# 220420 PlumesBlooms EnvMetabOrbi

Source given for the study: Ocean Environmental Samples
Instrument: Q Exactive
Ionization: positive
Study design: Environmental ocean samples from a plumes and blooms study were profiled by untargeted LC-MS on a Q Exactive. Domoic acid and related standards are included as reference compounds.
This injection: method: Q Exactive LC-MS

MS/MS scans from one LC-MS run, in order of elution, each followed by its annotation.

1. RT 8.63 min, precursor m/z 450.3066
strong, > 20 %	377.2175 [C18H33O8+ loss of C4H11N]	227.1281 [C12H19O4+]
weak, ≤ 20 %	450.3133	433.2827	415.2705 [C22H39O7+ loss of H2O + NH3]	359.2070	333.1892	300.2897	289.1653	271.1539	270.2792 [C17H36NO+]	265.1799	245.1390	241.1802 [C14H25O3+]	239.1655	221.1540	215.1276	197.0758	195.1230 [C8H19O5+]	183.1019 [C10H15O3+]	175.0967 [C8H15O4+]	171.0654 [C8H11O4+]	165.0915 [C10H13O2+]	141.0911 [C8H13O2+]	137.0960	133.0860	131.0705	127.0391 [C6H7O3+]	123.0805	113.0599 [C6H9O2+]	113.0236 [C5H5O3+]	109.0226	103.0755 [C5H11O2+]	99.0442	89.0599 [C4H9O2+]	87.0443 [C4H7O2+]
Annotation?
Ion formula probably C22H44NO8+.

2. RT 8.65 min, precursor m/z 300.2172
strong, > 20 %	283.1910 [C16H27O4+ loss of NH3]	265.1801 [C16H25O3+ loss of H2O + NH3]	237.1851 [C15H25O2+ loss of CH5NO2]	183.1018 [C10H15O3+]	163.1119 [C11H15O+]	121.1013 [C9H13+]
weak, ≤ 20 %	255.1962	247.1696 [C16H23O2+ loss of 2 H2O + NH3]	229.1592 [C16H21O+ loss of H9NO3]	219.1746 [C15H23O+ loss of CH7NO3]	209.1178	201.1640	199.1332	191.1067	181.1225 [C11H17O2+]	165.0912 [C10H13O2+]	155.1067	153.0912 [C9H13O2+]	151.1119 [C10H15O+]	149.0964	145.1014	141.0910	137.0962 [C9H13O+]	135.1169 [C10H15+]	133.1012	133.0860	119.0855	109.1013 [C8H13+]	107.0856 [C8H11+]	95.0856	93.0701 [C7H9+]	89.0598	83.0857
Which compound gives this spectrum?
Ion C16H30NO4+, likely [M+NH4]+ of C16H26O4; structure open.

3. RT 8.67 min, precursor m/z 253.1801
strong, > 20 %	253.1811 [C15H25O3+ precursor]	235.1695 [C15H23O2+ loss of H2O]	221.1538 [C14H21O2+ loss of CH4O]	217.1588 [C15H21O+ loss of 2 H2O]	203.1432 [C14H19O+ loss of CH6O2]	185.1327 [C14H17+ loss of CH8O3]	179.1431 [C12H19O+ loss of C3H6O2]	177.1274 [C12H17O+ loss of C3H8O2]	175.1482 [C13H19+ loss of C2H6O3]	163.1119 [C11H15O+ loss of C4H10O2]	161.1326 [C12H17+ loss of C3H8O3]	161.0963	159.1171 [C12H15+ loss of C3H10O3]	147.1169 [C11H15+]	145.1012	143.0856	137.0962 [C9H13O+]	135.1168 [C10H15+]	133.1012	127.0754 [C7H11O2+]	123.0807 [C8H11O+]	121.1012 [C9H13+]	121.0649 [C8H9O+]	119.0856 [C9H11+]	113.0597 [C6H9O2+]	109.1013 [C8H13+]	109.0649 [C7H9O+]	107.0856 [C8H11+]	105.0700 [C8H9+]	95.0856 [C7H11+]	95.0492 [C6H7O+]	93.0700 [C7H9+]	85.0649 [C5H9O+]	83.0857 [C6H11+]	81.0701 [C6H9+]
weak, ≤ 20 %	111.0807 [C7H11O+]
What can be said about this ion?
Ion C15H25O3+, likely [M+H]+ of C15H24O3; structure open.

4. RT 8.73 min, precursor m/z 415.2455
strong, > 20 %	415.2491 [C18H40O8P+ precursor]	315.1566 [C12H28O7P+]	299.1620 [C12H28O6P+]	243.0992 [C8H20O6P+]	225.0888 [C8H18O5P+]	199.0730 [C6H16O5P+]	143.0105 [C2H8O5P+]	125.0000 [C2H6O4P+]	101.0962 [C6H13O+]	98.9842 [H4O4P+]	83.0857 [C6H11+]
weak, ≤ 20 %	379.1464	343.1883 [C14H32O7P+ loss of C4H8O]	325.1766	297.1445	288.2909	270.2809	221.2061	220.9362	215.0678 [C6H16O6P+]	199.1337	197.0569 [C6H14O5P+]	173.1535	169.0258 [C4H10O5P+]	159.1713	151.0155	133.0861	125.0957	116.9591	107.0853	99.0439	96.9783	93.0697	90.9768	89.0598 [C4H9O2+]	80.9479
What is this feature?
C18H39O8P, [M+H]+: CCCCOCCOP(=O)(OCCOCCCC)OCCOCCC(C)O or an isomer (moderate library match).

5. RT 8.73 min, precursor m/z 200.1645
strong, > 20 %	183.1381 [C11H19O2+ loss of NH3]	165.1276 [C11H17O+ loss of H2O + NH3]	147.1169 [C11H15+ loss of 2 H2O + NH3]	95.0856 [C7H11+]	85.0650 [C5H9O+]	81.0701 [C6H9+]
weak, ≤ 20 %	200.1647 [C11H22NO2+ precursor]	182.1542	153.1273	137.1326 [C10H17+ loss of CH5NO2]	135.1169	127.0757	123.1169 [C9H15+ loss of C2H7NO2]	123.0806	121.1012 [C9H13+ loss of C2H9NO2]	119.0856 [C9H11+ loss of C2H11NO2]	109.0650	107.0856 [C8H11+ loss of C3H11NO2]	105.0700 [C8H9+ loss of C3H13NO2]	99.0805 [C6H11O+]	97.1014	97.0649 [C6H9O+]	93.0700 [C7H9+]	91.0543 [C7H7+]	83.0858 [C6H11+]	83.0493	79.0545 [C6H7+]
What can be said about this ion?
The ion is C11H22NO2+.

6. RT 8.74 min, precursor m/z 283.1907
strong, > 20 %	265.1800 [C16H25O3+ loss of H2O]	209.1174 [C12H17O3+ loss of C4H10O]
weak, ≤ 20 %	283.1898 [C16H27O4+ precursor]	227.1280 [C12H19O4+ loss of C4H8]	191.1068	181.1223 [C11H17O2+]	163.1117	153.0547 [C8H9O3+]	149.0962	125.0597	83.0494
What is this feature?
Ion C16H27O4+, likely [M+H]+ of C16H26O4; structure open.

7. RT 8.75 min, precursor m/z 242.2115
strong, > 20 %	242.2116 [C14H28NO2+ precursor]	214.2167 [C13H28NO+ loss of CO]	189.1638 [C14H21+ loss of 2 H2O + NH3]	109.1013 [C8H13+]	99.0805 [C6H11O+]	95.0856 [C7H11+]
weak, ≤ 20 %	225.1852 [C14H25O2+ loss of NH3]	207.1747 [C14H23O+ loss of H2O + NH3]	207.1572	197.1897	179.1796 [C13H23+ loss of CH5NO2]	165.1642	161.1324	151.1120	149.1329	147.1169 [C11H15+ loss of C3H13NO2]	137.0960	135.1168	133.1013	130.1593	127.1119	125.0961	123.1169 [C9H15+]	123.0811	121.1012	119.0857 [C9H11+]	111.1167	111.0805	108.0810	107.0855 [C8H11+]	105.0702	97.1013 [C7H13+]	97.0652	93.0700 [C7H9+]	83.0857 [C6H11+]	81.0701 [C6H9+]
Best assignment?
The ion is C14H28NO2+.

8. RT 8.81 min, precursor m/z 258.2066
strong, > 20 %	199.1694 [C12H23O2+ loss of C2H5NO]	181.1588 [C12H21O+ loss of C2H7NO2]	163.1483 [C12H19+ loss of C2H9NO3]	97.1012 [C7H13+]	83.0857 [C6H11+]	81.0701 [C6H9+]
weak, ≤ 20 %	258.2064 [C14H28NO3+ precursor]	241.1798	223.1693	216.1961 [C12H26NO2+ loss of C2H2O]	198.1853 [C12H24NO+ loss of C2H4O2]	143.1068	139.1118	135.1169 [C10H15+]	129.0911	125.0962 [C8H13O+]	123.1169 [C9H15+]	121.1012 [C9H13+]	115.0753	114.0914	111.1169	111.0805 [C7H11O+]	109.1012 [C8H13+]	107.0856 [C8H11+]	100.0757	99.0805	97.0649 [C6H9O+]	95.0856 [C7H11+]	93.0700 [C7H9+]	85.1013	85.0649	79.0545
Annotation?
The ion is C14H28NO3+.

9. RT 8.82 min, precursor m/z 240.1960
strong, > 20 %	240.1955 [C14H26NO2+ precursor]	223.1697 [C14H23O2+ loss of NH3]	195.1938	135.1169 [C10H15+]	121.1013 [C9H13+]	109.1013 [C8H13+]	107.0857 [C8H11+]	95.0856 [C7H11+]	93.0700 [C7H9+]	81.0701 [C6H9+]
weak, ≤ 20 %	223.1894	222.1566	205.1588 [C14H21O+ loss of H2O + NH3]	194.1908 [C13H24N+ loss of CH2O2]	187.1481 [C14H19+ loss of 2 H2O + NH3]	177.1640 [C13H21+ loss of CH5NO2]	175.1487 [C13H19+ loss of CH7NO2]	167.1543	163.1483 [C12H19+ loss of C2H7NO2]	151.1480 [C11H19+ loss of C3H7NO2]	149.0963	145.1012 [C11H13+ loss of C3H13NO2]	139.1312	131.0859 [C10H11+]	126.1277	123.0804 [C8H11O+]	119.0855 [C9H11+]	111.0807 [C7H11O+]	105.0700 [C8H9+]	100.1121	97.1013 [C7H13+]	97.0649 [C6H9O+]	91.0543 [C7H7+]	89.0597	83.0857 [C6H11+]	79.0544 [C6H7+]
Annotation?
The ion is C14H26NO2+.

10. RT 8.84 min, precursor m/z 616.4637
strong, > 20 %	175.1330 [C9H19O3+]	117.0911 [C6H13O2+]
weak, ≤ 20 %	291.2167	233.1750 [C12H25O4+]	133.0860	115.0755 [C6H11O2+]	101.0962	99.0805 [C6H11O+]	89.0599	87.0442
Best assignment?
[M+NH4]+ of C30H62O11: PPG (10), CC(O)COC(C)COC(C)COC(C)COC(C)COC(C)COC(C)COC(C)COC(C)COC(C)CO, or an isomer much like it. Likely class: Organooxygen compounds.
Structure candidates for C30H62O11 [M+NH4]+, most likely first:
PPG (10), CC(O)COC(C)COC(C)COC(C)COC(C)COC(C)COC(C)COC(C)COC(C)COC(C)CO, p=48%
CC(O)COC(C)COC(C)COC(C)COC(C)COCC(C)OCC(C)OCC(C)OCC(C)OCC(C)O, p=10%
other, p=42%

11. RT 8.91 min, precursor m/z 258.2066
strong, > 20 %	226.1801 [C13H24NO2+ loss of CH4O]	180.1746 [C12H22N+ loss of C2H6O3]	163.1481 [C12H19+ loss of C2H9NO3]
weak, ≤ 20 %	258.2061 [C14H28NO3+ precursor]	208.1695 [C13H22NO+ loss of CH6O2]	198.1851 [C12H24NO+ loss of C2H4O2]	191.1430	181.1585 [C12H21O+ loss of C2H7NO2]	173.1324 [C13H17+ loss of CH11NO3]	149.1325	135.1167	131.0855	125.0961	124.1120	121.1011 [C9H13+]	111.0804	109.1011	107.0855 [C8H11+]	97.1011 [C7H13+]	97.0648	95.0855 [C7H11+]	93.0699 [C7H9+]	83.0856 [C6H11+]	81.0700 [C6H9+]	79.0544
What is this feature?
The ion is C14H28NO3+. Likely class: Fatty Acyls.

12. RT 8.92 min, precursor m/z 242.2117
strong, > 20 %	242.2113 [C14H28NO2+ precursor]	214.2167 [C13H28NO+ loss of CO]	207.1744 [C14H23O+ loss of H2O + NH3]	189.1638 [C14H21+ loss of 2 H2O + NH3]	123.1168 [C9H15+]	109.1013 [C8H13+]	97.1013 [C7H13+]	95.0856 [C7H11+]	81.0701 [C6H9+]
weak, ≤ 20 %	225.1854 [C14H25O2+ loss of NH3]	224.1743	182.1624	179.1795 [C13H23+ loss of CH5NO2]	174.1359	164.1517	163.1479 [C12H19+ loss of C2H9NO2]	147.1170 [C11H15+ loss of C3H13NO2]	137.0962	133.1012	130.1591	125.0960 [C8H13O+]	122.1045	121.1012 [C9H13+]	119.0856 [C9H11+]	113.0963 [C7H13O+]	111.1167 [C8H15+]	111.0807 [C7H11O+]	108.0889	107.0857 [C8H11+]	96.0890	93.0699 [C7H9+]	85.1014 [C6H13+]	85.0649 [C5H9O+]	83.0857 [C6H11+]	82.0734	79.0545 [C6H7+]
Identity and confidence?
The ion is C14H28NO2+.

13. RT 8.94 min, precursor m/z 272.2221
strong, > 20 %	255.1957 [C15H27O3+ loss of NH3]	228.1961 [C13H26NO2+ loss of C2H4O]	210.1855 [C13H24NO+ loss of C2H6O2]	193.1588 [C13H21O+ loss of C2H9NO2]	175.1483 [C13H19+ loss of C2H11NO3]	109.1013 [C8H13+]	95.0869
weak, ≤ 20 %	272.2207 [C15H30NO3+ precursor]	237.1851 [C15H25O2+ loss of H2O + NH3]	236.1733	229.1797	211.1694 [C13H23O2+ loss of C2H7NO]	195.1371	151.1484	149.1326	147.1169 [C11H15+]	137.0961	135.1168	133.1012	123.1170	123.0806	121.1012	119.0856 [C9H11+]	111.0806 [C7H11O+]	107.0869	105.0713	97.1026	97.0662	93.0713	91.0557	83.0870	81.0714
Identity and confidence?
The ion is C15H30NO3+.

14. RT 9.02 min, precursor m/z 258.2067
strong, > 20 %	226.1804 [C13H24NO2+ loss of CH4O]	223.1695 [C14H23O2+ loss of H2O + NH3]	180.1748 [C12H22N+ loss of C2H6O3]	163.1483 [C12H19+ loss of C2H9NO3]
weak, ≤ 20 %	258.2046 [C14H28NO3+ precursor]	241.1799 [C14H25O3+ loss of NH3]	208.1696 [C13H22NO+ loss of CH6O2]	205.1591 [C14H21O+ loss of 2 H2O + NH3]	198.1853 [C12H24NO+ loss of C2H4O2]	191.1429	187.1482 [C14H19+ loss of H9NO3]	181.1588 [C12H21O+ loss of C2H7NO2]	173.1326 [C13H17+ loss of CH11NO3]	149.1327	147.1171 [C11H15+]	135.1168	131.0857 [C10H11+]	125.0962	121.1013 [C9H13+]	111.0805	109.1012 [C8H13+]	107.0856 [C8H11+]	97.1013 [C7H13+]	97.0649 [C6H9O+]	95.0857 [C7H11+]	93.0700 [C7H9+]	83.0858 [C6H11+]	81.0701 [C6H9+]
Annotation?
The ion is C14H28NO3+. Likely class: Fatty Acyls.

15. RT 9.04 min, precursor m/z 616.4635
strong, > 20 %	233.1750 [C12H25O4+]	175.1330 [C9H19O3+]	117.0911 [C6H13O2+]	115.0755 [C6H11O2+]
weak, ≤ 20 %	349.2583	291.2169 [C15H31O5+]	239.1489 [C10H23O6+]	159.1381	157.1225	151.1120 [C10H15O+]	149.0598	133.1013	133.0862	101.0963 [C6H13O+]	99.0805 [C6H11O+]	97.0649 [C6H9O+]	93.0700 [C7H9+]	89.0598 [C4H9O2+]	87.0442 [C4H7O2+]
What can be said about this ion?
[M+NH4]+ of C30H62O11: PPG (10), CC(O)COC(C)COC(C)COC(C)COC(C)COC(C)COC(C)COC(C)COC(C)COC(C)CO, or an isomer much like it.
Structure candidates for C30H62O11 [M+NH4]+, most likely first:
PPG (10), CC(O)COC(C)COC(C)COC(C)COC(C)COC(C)COC(C)COC(C)COC(C)COC(C)CO, p=47%
CC(O)COC(C)COC(C)COC(C)COC(C)COCC(C)OCC(C)OCC(C)OCC(C)OCC(C)O, p=10%
other, p=43%

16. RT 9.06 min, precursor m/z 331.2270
strong, > 20 %	313.2159 [C21H29O2+ loss of H2O]	233.1539 [C15H21O2+ loss of C6H10O]	230.2117	215.1431 [C15H19O+]	203.1432 [C14H19O+]	191.1433 [C13H19O+]	185.1327 [C14H17+]	141.0912 [C8H13O2+]
weak, ≤ 20 %	331.2245 [C21H31O3+ precursor]	301.2175	286.2380	283.2066 [C20H27O+ loss of CH4O2]	269.2112	265.1964	216.1950	212.2008	195.1740 [C13H23O+]	181.0857 [C10H13O3+]	177.1643 [C13H21+]	175.1483 [C13H19+]	173.1326 [C13H17+]	161.1320 [C12H17+]	147.1168 [C11H15+]	139.0754 [C8H11O2+]	123.0805 [C8H11O+]	121.1011 [C9H13+]	119.0854 [C9H11+]	111.0803 [C7H11O+]	109.1014 [C8H13+]	107.0855 [C8H11+]	97.1012 [C7H13+]	95.0856 [C7H11+]	93.0698 [C7H9+]	85.0651 [C5H9O+]	81.0701 [C6H9+]	79.0543 [C6H7+]
Identity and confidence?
The ion is C21H31O3+.

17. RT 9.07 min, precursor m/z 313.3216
strong, > 20 %	313.3212 [C19H41N2O+ precursor]	172.1695 [C10H22NO+]	142.1590 [C9H20N+]
weak, ≤ 20 %	184.1694	130.1590
Annotation?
Ion C19H41N2O+, likely [M+H]+ of C19H40N2O; structure open. Likely class: Carboxylic acids and derivatives.
Structure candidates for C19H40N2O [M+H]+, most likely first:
CCCCCCCCNCCC(=O)NCCCCCCCC (in silico), p=10%
other, p=90%

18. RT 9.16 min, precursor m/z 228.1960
strong, > 20 %	175.1477 [C13H19+ loss of 2 H2O + NH3]	109.1009 [C8H13+]	97.1009 [C7H13+]	95.0853 [C7H11+]	83.0854 [C6H11+]	81.0699 [C6H9+]
weak, ≤ 20 %	228.1953 [C13H26NO2+ precursor]	211.1690 [C13H23O2+ loss of NH3]	193.1582 [C13H21O+ loss of H2O + NH3]	151.1477 [C11H19+ loss of C2H7NO2]	151.1115	149.1321 [C11H17+ loss of C2H9NO2]	147.1164 [C11H15+ loss of C2H11NO2]	137.0957	135.1164 [C10H15+ loss of C3H11NO2]	133.1008	129.0907	125.0958	123.1164 [C9H15+]	123.0801 [C8H11O+]	121.1008 [C9H13+]	119.0852 [C9H11+]	115.0751	111.1165	111.0801 [C7H11O+]	107.0853 [C8H11+]	105.0696 [C8H9+]	99.0801	97.0646 [C6H9O+]	93.0698 [C7H9+]	91.0540 [C7H7+]	85.0647 [C5H9O+]	79.0542 [C6H7+]
Which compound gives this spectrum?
The ion is C13H26NO2+. Likely class: Fatty Acyls.
